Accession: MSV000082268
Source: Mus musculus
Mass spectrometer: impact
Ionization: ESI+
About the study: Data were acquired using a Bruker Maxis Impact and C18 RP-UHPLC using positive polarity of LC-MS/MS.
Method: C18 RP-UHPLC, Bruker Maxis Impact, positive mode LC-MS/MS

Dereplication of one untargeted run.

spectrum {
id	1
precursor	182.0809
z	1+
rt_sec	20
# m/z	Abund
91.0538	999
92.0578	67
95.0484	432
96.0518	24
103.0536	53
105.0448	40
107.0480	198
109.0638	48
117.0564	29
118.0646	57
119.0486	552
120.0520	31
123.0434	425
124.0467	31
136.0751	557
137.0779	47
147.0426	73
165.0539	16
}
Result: Level 2: Tyrosine | C9H11NO3 | [M+H]+ | NC(Cc1ccc(O)cc1)C(=O)O. Class: Carboxylic acids and derivatives.
Annotated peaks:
- 91.0538: C7H7+ benzyl/tropylium
- 95.0484: C6H7O+ (loss of C3H5NO2)
- 103.0536: C8H7+ (loss of CH5NO3)
- 107.0480: C7H7O+ hydroxybenzyl
- 109.0638: C7H9O+ (loss of C2H3NO2)
- 118.0646: C8H8N+ (loss of CH2O2 + H2O)
- 119.0486: C8H7O+ (loss of CH5NO2)
- 123.0434: C7H7O2+ (loss of C2H5NO)
- 136.0751: C8H10NO+ tyrosine immonium
- 147.0426: C9H7O2+ (loss of H2O + NH3)
- 165.0539: C9H9O3+ (loss of NH3)

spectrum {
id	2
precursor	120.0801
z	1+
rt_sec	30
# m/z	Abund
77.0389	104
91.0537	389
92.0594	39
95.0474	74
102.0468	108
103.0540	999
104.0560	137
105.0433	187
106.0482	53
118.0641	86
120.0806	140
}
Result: Composition C8H10N+; not identified further. Estimated probability 1.00.
Annotated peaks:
- 77.0389: C6H5+ (loss of C2H5N)
- 91.0537: C7H7+ (loss of CH3N)
- 102.0468: C8H6+•
- 103.0540: C8H7+ (loss of NH3)
- 120.0806: C8H10N+ (precursor)

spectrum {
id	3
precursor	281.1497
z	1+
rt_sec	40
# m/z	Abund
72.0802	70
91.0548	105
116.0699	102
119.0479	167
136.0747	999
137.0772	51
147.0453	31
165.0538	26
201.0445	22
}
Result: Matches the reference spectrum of Tyrosyl-Valine. Formula C14H20N2O4, ion [M+H]+, structure CC(C)C(NC(=O)C(N)Cc1ccc(O)cc1)C(=O)O. Isomers are not excluded.
Annotated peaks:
- 72.0802: C4H10N+ valine immonium
- 116.0699: C5H10NO2+ (loss of C9H11NO2)
- 119.0479: C8H7O+ (loss of C6H14N2O3)
- 136.0747: C8H10NO+ tyrosine immonium
- 165.0538: C9H9O3+ (loss of C5H12N2O)

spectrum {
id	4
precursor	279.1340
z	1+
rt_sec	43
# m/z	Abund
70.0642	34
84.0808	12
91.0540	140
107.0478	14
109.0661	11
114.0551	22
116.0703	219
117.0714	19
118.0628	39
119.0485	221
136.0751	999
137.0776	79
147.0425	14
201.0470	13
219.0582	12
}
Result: Level 2: tyrosyl-proline | C14H18N2O4 | [M+H]+ | NC(Cc1ccc(O)cc1)C(=O)N1CCCC1C(=O)O.
Annotated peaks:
- 70.0642: C4H8N+ pyrrolinium (proline/pyrrolidine immonium)
- 91.0540: C7H7+ benzyl/tropylium
- 114.0551: C5H8NO2+ (loss of C9H11NO2)
- 116.0703: C5H10NO2+ (loss of C9H9NO2)
- 119.0485: C8H7O+ (loss of C6H12N2O3)
- 136.0751: C8H10NO+ tyrosine immonium
- 147.0425: C9H7O2+ (loss of C5H12N2O2)

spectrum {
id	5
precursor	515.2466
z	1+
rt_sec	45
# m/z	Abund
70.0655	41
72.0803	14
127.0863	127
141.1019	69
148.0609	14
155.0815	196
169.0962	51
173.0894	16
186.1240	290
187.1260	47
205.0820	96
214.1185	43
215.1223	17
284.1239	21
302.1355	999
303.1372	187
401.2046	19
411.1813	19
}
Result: Ion C21H35N6O9+, likely [M+H]+ of C21H34N6O9; structure open. Class: Carboxylic acids and derivatives. Estimated probability 1.00.
Candidates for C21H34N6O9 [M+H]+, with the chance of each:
- CC(C)C(NC(=O)C(N)CC(N)=O)C(=O)N1CCCC1C(=O)NCC(=O)NC(CCC(=O)O)C(=O)O (in silico) (0.21)
- not listed (0.79)
Annotated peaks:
- 70.0655: C4H8N+
- 127.0863: C6H11N2O+
- 141.1019: C7H13N2O+
- 155.0815: C7H11N2O2+
- 169.0962: C8H13N2O2+
- 205.0820: C8H9N6O+
- 214.1185: C9H16N3O3+

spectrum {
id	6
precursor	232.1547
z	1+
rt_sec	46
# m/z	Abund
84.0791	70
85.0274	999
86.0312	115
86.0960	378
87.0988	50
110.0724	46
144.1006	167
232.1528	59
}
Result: Composition C11H22NO4+; not identified further. Class: Fatty Acyls. Estimated probability 1.00.
Annotated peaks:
- 85.0274: C4H5O2+ (loss of C7H17NO2)
- 86.0960: C5H12N+ (loss of C6H10O4)
- 144.1006: C7H14NO2+ (loss of C4H8O2)
- 232.1528: C11H22NO4+ (precursor)

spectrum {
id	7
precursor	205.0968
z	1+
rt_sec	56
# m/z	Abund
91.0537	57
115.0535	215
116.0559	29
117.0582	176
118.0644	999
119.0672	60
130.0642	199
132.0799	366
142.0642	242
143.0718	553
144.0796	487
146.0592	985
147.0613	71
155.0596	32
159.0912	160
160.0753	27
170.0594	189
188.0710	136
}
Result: [M+H]+, C11H12N2O2, NC(Cc1c[nH]c2ccccc12)C(=O)O, Tryptophan [level 2].
Annotated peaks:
- 91.0537: C7H7+ (loss of C4H6N2O2)
- 115.0535: C9H7+ (loss of C2H6N2O2)
- 118.0644: C8H8N+ (loss of C3H5NO2)
- 130.0642: C9H8N+ indolylmethyl (quinolinium)
- 132.0799: C9H10N+ (loss of C2H3NO2)
- 142.0642: C10H8N+ (loss of CH5NO2)
- 143.0718: C10H9N+•
- 144.0796: C10H10N+ (loss of CH3NO2)
- 146.0592: C9H8NO+ (loss of C2H5NO)
- 159.0912: C10H11N2+ tryptophan immonium
- 170.0594: C11H8NO+ (loss of H2O + NH3)

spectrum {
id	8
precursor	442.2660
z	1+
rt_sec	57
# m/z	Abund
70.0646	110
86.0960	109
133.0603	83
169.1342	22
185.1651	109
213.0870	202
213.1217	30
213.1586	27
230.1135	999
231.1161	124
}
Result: Ion C20H36N5O6+, likely [M+H]+ of C20H35N5O6; structure open. Estimated probability 0.98.
Candidates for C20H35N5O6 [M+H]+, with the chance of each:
- CCC(C)C(N)C(=O)NC(C(=O)N1CCCC1C(=O)NC(CC(N)=O)C(=O)O)C(C)C (in silico) (0.10)
- CC(C)CC(N)C(=O)NC(C(=O)N1CCCC1C(=O)NC(CC(N)=O)C(=O)O)C(C)C (in silico) (0.07)
- not listed (0.83)
Annotated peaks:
- 70.0646: C4H8N+
- 86.0960: C5H12N+
- 133.0603: C4H9N2O3+

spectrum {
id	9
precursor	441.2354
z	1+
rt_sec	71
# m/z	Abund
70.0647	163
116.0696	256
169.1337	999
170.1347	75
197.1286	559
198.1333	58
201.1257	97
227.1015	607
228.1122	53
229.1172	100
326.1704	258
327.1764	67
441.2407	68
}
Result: Ion C20H33N4O7+, likely [M+H]+ of C20H32N4O7; structure open. Class: Polypeptides. Estimated probability 0.98.
Candidates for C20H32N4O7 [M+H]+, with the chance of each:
- CC(C)C(NC(=O)C1CCCN1)C(=O)NC(CCC(=O)O)C(=O)N1CCCC1C(=O)O (in silico) (0.22)
- not listed (0.78)
Annotated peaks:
- 70.0647: C4H8N+
- 116.0696: C5H10NO2+
- 169.1337: C9H17N2O+
- 201.1257: C14H17O+
- 227.1015: C10H15N2O4+
- 228.1122: C13H14N3O+
- 229.1172: C10H17N2O4+
- 326.1704: C15H24N3O5+ (loss of C5H9NO2)

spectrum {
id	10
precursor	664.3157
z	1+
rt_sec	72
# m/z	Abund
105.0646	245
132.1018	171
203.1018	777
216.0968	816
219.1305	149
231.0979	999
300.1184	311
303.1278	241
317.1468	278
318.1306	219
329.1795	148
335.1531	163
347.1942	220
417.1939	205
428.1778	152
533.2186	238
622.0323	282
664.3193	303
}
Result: Ion C26H46N7O13+, likely [M+H]+ of C26H45N7O13; structure open. Class: Carboxylic acids and derivatives. Estimated probability 0.92.
Candidates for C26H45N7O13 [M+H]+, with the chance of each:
- CC(C)CC(NC(=O)C(CO)NC(=O)C(CCC(N)=O)NC(=O)C(CO)NC(=O)C(CCC(=O)O)NC(=O)C(N)C(C)O)C(=O)O (in silico) (0.13)
- not listed (0.87)
Annotated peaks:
- 105.0646: C3H9N2O2+
- 132.1018: C6H14NO2+
- 203.1018: C8H15N2O4+
- 216.0968: C8H14N3O4+
- 231.0979: C10H11N6O+
- 347.1942: C19H27N2O4+
- 428.1778: C19H28N2O9+•
- 664.3193: C26H46N7O13+ (precursor)

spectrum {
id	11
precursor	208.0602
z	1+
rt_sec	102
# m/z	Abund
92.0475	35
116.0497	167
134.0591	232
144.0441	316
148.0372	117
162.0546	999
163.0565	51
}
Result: Ion C10H10NO4+, likely [M+H]+ of C10H9NO4; structure open. Class: Indoles and derivatives. Estimated probability 1.00.
Candidates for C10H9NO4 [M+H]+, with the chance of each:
- 2-(7-hydroxy-2-oxo-1,3-dihydroindol-3-yl)acetic acid, O=C(O)CC1C(=O)Nc2c(O)cccc21 (0.14)
- 2-(6-hydroxy-2-oxo-1,3-dihydroindol-3-yl)acetic acid, O=C(O)CC1C(=O)Nc2cc(O)ccc21 (0.05)
- 2-(5-hydroxy-2-oxo-1,3-dihydroindol-3-yl)acetic acid, O=C(O)CC1C(=O)Nc2ccc(O)cc21 (in silico) (0.03)
- not listed (0.78)
Annotated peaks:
- 116.0497: C8H6N+ (loss of C2H4O4)
- 134.0591: C8H8NO+ (loss of C2H2O3)
- 144.0441: C9H6NO+ (loss of CH2O2 + H2O)
- 162.0546: C9H8NO2+ (loss of CH2O2)

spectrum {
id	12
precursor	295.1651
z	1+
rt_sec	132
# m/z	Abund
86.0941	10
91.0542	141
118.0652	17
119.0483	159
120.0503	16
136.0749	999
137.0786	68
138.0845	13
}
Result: [M+H]+ of C15H22N2O4: H-Tyr-Leu-OH, CC(C)CC(NC(=O)C(N)Cc1ccc(O)cc1)C(=O)O, or an isomer much like it. Class: Carboxylic acids and derivatives. Estimated probability 0.95.
Candidates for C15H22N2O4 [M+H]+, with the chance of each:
- H-Tyr-Leu-OH, CC(C)CC(NC(=O)C(N)Cc1ccc(O)cc1)C(=O)O (0.41)
- H-Tyr-Ile-OH, CCC(C)C(NC(=O)C(N)Cc1ccc(O)cc1)C(=O)O (0.09)
- not listed (0.50)
Annotated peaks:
- 91.0542: C7H7+
- 119.0483: C8H7O+ (loss of C7H16N2O3)
- 136.0749: C8H10NO+ (loss of C7H13NO3)

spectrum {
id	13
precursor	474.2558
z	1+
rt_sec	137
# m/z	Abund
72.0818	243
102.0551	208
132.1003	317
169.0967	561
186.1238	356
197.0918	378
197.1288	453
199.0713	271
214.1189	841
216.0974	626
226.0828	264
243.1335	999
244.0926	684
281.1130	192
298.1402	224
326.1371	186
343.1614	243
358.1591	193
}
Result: Ion C20H36N5O8+, likely [M+H]+ of C20H35N5O8; structure open. Estimated probability 0.98.
Candidates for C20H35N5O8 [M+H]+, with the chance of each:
- CC(C)CC(NC(=O)C(CCC(=O)O)NC(=O)C(CC(N)=O)NC(=O)C(N)C(C)C)C(=O)O (in silico) (0.11)
- CCC(C)C(NC(=O)C(CCC(=O)O)NC(=O)C(CC(N)=O)NC(=O)C(N)C(C)C)C(=O)O (in silico) (0.04)
- not listed (0.85)
Annotated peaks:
- 102.0551: C4H8NO2+
- 169.0967: C8H13N2O2+
- 197.0918: C9H13N2O3+
- 199.0713: C8H11N2O4+
- 216.0974: C8H14N3O4+
- 226.0828: C11H14O5+•
- 243.1335: C11H19N2O4+
- 244.0926: C9H14N3O5+
- 281.1130: C13H17N2O5+ (loss of C7H19N3O3)
- 298.1402: C15H22O6+•
- 358.1591: C15H24N3O7+ (loss of C5H12N2O)

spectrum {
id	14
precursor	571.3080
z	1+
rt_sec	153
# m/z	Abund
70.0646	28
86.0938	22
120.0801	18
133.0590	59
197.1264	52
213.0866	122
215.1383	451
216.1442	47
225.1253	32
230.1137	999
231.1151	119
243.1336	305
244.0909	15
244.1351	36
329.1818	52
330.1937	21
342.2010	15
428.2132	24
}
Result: Ion C25H43N6O9+, likely [M+H]+ of C25H42N6O9; structure open. Class: Polypeptides. Estimated probability 0.99.
Candidates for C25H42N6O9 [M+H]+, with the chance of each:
- CCC(C)C(NC(=O)C(N)CCC(=O)O)C(=O)NC(C(=O)N1CCCC1C(=O)NC(CC(N)=O)C(=O)O)C(C)C (0.49)
- not listed (0.51)
Annotated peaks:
- 215.1383: C10H19N2O3+

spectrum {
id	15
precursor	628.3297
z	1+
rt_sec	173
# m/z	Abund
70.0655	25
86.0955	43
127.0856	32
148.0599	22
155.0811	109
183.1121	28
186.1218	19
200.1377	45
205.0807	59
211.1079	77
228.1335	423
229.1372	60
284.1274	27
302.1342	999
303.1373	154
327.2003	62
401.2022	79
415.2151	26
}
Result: Ion C27H46N7O10+, likely [M+H]+ of C27H45N7O10; structure open. Estimated probability 0.99.
Annotated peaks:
- 86.0955: C5H12N+
- 155.0811: C7H11N2O2+
- 200.1377: C9H18N3O2+
- 205.0807: C7H13N2O5+
- 228.1335: C10H18N3O3+
- 401.2022: C17H29N4O7+

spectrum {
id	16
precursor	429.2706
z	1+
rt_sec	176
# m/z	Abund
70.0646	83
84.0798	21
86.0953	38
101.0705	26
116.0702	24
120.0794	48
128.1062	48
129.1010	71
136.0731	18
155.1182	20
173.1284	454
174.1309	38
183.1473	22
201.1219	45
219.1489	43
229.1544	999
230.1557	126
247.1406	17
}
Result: Ion C20H37N4O6+, likely [M+H]+ of C20H36N4O6; structure open. Estimated probability 0.98.
Candidates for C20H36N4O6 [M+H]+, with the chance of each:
- CCC(C)C(NC(=O)C1CCCN1C(=O)C(NC(=O)C(N)C(C)O)C(C)C)C(=O)O (in silico) (0.07)
- CC(C)CC(NC(=O)C1CCCN1C(=O)C(NC(=O)C(N)C(C)O)C(C)C)C(=O)O (in silico) (0.06)
- not listed (0.87)
Annotated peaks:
- 70.0646: C4H8N+
- 120.0794: C8H10N+
- 128.1062: C7H14NO+
- 129.1010: C6H13N2O+
- 173.1284: C8H17N2O2+
- 201.1219: C9H17N2O3+
- 219.1489: C13H19N2O+
- 229.1544: C11H21N2O3+

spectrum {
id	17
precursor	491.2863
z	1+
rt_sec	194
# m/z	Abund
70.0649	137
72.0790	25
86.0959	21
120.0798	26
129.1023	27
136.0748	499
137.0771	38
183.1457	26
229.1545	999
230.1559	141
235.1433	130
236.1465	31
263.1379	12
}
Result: Composition C25H39N4O6+; not identified further. Estimated probability 1.00.
Annotated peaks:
- 70.0649: C4H8N+
- 136.0748: C8H10NO+
- 229.1545: C11H21N2O3+
- 235.1433: C13H19N2O2+

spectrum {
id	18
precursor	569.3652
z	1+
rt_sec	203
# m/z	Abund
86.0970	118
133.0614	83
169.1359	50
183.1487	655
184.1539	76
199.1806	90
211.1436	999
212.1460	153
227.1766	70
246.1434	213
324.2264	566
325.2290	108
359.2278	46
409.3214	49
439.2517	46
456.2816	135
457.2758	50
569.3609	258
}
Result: Ion C27H49N6O7+, likely [M+H]+ of C27H48N6O7; structure open. Class: Polypeptides. Estimated probability 0.99.
Annotated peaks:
- 86.0970: C5H12N+
- 183.1487: C10H19N2O+
- 211.1436: C11H19N2O2+
- 246.1434: C10H20N3O4+
- 324.2264: C17H30N3O3+
- 359.2278: C16H31N4O5+
- 439.2517: C21H35N4O6+ (loss of C6H14N2O)
- 457.2758: C20H37N6O6+ (loss of C7H12O)
- 569.3609: C27H49N6O7+ (precursor)

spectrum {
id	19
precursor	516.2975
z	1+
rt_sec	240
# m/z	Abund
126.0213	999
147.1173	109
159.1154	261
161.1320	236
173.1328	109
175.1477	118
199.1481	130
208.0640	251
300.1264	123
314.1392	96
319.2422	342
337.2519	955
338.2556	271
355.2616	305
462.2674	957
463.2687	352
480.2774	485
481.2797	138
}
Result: Ion C26H46NO7S+, likely [M+H]+ of C26H45NO7S; structure open. Class: Steroids and steroid derivatives. Estimated probability 0.99.
Candidates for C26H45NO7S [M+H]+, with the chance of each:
- taurohyocholic acid, CC(CCC(=O)NCCS(=O)(=O)O)C1CCC2C3C(O)C(O)C4CC(O)CCC4(C)C3CCC12C (0.30)
- CC(CCC(=O)NCCS(=O)(=O)O)C1CCC2C3(O)CCC4CC(O)CCC4(C)C3CC(O)C12C (0.05)
- CC(CCC(=O)NCCS(=O)(=O)O)C1CCC2C3CC(O)C4CC(O)CCC4(C)C3CC(O)C12C (0.03)
- not listed (0.62)
Annotated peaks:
- 126.0213: C2H8NO3S+
- 159.1154: C12H15+
- 161.1320: C12H17+
- 175.1477: C13H19+
- 199.1481: C15H19+
- 314.1392: C15H24NO4S+
- 337.2519: C24H33O+ (loss of C2H13NO6S)
- 355.2616: C24H35O2+ (loss of C2H11NO5S)
- 480.2774: C26H42NO5S+ (loss of 2 H2O)

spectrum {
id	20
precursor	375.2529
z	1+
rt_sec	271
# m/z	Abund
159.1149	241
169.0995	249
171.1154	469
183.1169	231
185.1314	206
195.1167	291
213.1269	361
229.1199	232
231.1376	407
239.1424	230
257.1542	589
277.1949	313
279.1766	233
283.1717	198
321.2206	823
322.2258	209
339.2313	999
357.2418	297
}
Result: Composition C23H35O4+; not identified further. Class: Steroids and steroid derivatives. Estimated probability 1.00.
Candidates, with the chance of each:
- CC(CC(=O)O)C1CCC2C3C(=O)CC4CC(O)CCC4(C)C3CC(O)C12C as [M+H-H2O]+ (0.40)
- CC12CCC(O)CC1CCC1C2CC(O)C2(C)C(C3=CC(=O)OC3)CCC12 as [M+H]+ (0.07)
- Digitoxigenin, CC12CCC(O)CC1CCC1C2CCC2(C)C(C3=CC(=O)OC3)CCC12O as [M+H]+ (0.04)
- CC12CCC(O)CC1CC(=O)C1C2CC(O)C2(C)C(CCCC(=O)O)CCC12 as [M+H-H2O]+ (0.03)
- not listed (0.46)
Annotated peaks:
- 169.0995: C13H13+
- 171.1154: C13H15+
- 183.1169: C14H15+ (loss of C9H20O4)
- 185.1314: C14H17+ (loss of C9H18O4)
- 195.1167: C15H15+ (loss of C8H20O4)
- 213.1269: C15H17O+ (loss of C8H18O3)
- 231.1376: C15H19O2+ (loss of C8H16O2)
- 277.1949: C21H25+ (loss of C2H10O4)
- 321.2206: C23H29O+ (loss of 3 H2O)
- 339.2313: C23H31O2+ (loss of 2 H2O)
- 357.2418: C23H33O3+ (loss of H2O)
